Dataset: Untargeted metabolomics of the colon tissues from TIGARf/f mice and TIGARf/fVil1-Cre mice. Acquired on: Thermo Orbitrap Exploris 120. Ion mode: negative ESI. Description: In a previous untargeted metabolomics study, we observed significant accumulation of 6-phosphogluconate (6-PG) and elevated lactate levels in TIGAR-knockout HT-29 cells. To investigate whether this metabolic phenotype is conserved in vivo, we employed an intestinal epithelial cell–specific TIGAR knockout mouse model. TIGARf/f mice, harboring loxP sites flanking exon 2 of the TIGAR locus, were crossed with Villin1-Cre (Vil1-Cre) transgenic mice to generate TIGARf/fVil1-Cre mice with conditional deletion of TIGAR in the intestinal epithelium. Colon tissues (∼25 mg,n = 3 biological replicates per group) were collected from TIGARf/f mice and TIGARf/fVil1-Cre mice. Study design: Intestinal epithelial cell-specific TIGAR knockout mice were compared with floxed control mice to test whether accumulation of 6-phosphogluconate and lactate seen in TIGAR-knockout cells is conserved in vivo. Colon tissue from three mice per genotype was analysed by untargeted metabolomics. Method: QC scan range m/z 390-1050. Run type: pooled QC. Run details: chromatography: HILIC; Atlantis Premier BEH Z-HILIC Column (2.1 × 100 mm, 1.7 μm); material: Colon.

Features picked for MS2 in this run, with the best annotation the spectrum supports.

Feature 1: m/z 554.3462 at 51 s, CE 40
large, over 20%: 255.2333 [C16H31O2-], 202.0788, 203.0872, 480.3097 [C23H47NO7P-], 59.0139 [C2H3O2-], 201.0714. small, up to 20%: 78.9591 [O3P-], 224.0701 [C7H15NO5P-], 61.9885, 255.2679, 146.9658, 84.9200, 88.9403, 358.7872.
Result: Composition C26H53NO9P-; not identified further. Likely class: Glycerophospholipids.

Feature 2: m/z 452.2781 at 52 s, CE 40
large, over 20%: 202.0788, 203.0865, 255.2327 [C16H31O2-], 201.0709. small, up to 20%: 452.2764 [C21H43NO7P- precursor], 78.9590 [O3P-], 196.0374 [C5H11NO5P-], 202.9774.
Result: [M-H]- of LPE 16:0, C21H44NO7P (rule-based lipid annotation). Branching and the place of the chain on the backbone are not determined.

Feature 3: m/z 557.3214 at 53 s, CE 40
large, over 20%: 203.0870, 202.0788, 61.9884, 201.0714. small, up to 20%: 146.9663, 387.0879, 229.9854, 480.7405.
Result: Precursor ion composition C23H46FN4O10-; no structure assigned.

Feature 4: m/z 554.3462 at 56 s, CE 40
large, over 20%: 202.0788, 203.0873, 255.2333 [C16H31O2-], 480.3099 [C23H47NO7P-], 201.0713. small, up to 20%: 59.0139 [C2H3O2-], 78.9594 [O3P-], 61.9885, 255.2646, 146.9657, 224.0688, 202.9783, 425.8962, 332.9418.
Result: Composition C26H53NO9P-; not identified further.

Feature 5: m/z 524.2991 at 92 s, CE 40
large, over 20%: 202.0788, 203.0872, 201.0720. small, up to 20%: 152.9961 [C3H6O5P-], 61.9884, 78.9592 [O3P-].
Result: Formula C24H48NO9P ([M-H]-), rings plus double bonds: 2. No structure assigned.

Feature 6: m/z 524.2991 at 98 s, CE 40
large, over 20%: 203.0869, 202.0788, 201.0717. small, up to 20%: 152.9955 [C3H6O5P-], 78.9592 [O3P-], 61.9884, 437.2596.
Result: Formula C24H48NO9P ([M-H]-), rings plus double bonds: 2. No structure assigned.

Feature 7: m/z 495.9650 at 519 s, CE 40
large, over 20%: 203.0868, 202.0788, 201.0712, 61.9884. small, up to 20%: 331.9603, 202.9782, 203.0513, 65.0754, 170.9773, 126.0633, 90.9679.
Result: Not annotated.

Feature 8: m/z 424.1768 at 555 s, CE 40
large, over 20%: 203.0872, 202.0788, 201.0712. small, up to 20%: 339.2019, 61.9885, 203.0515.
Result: Best formula C24H27NO6 as [M-H]-; not identified further.
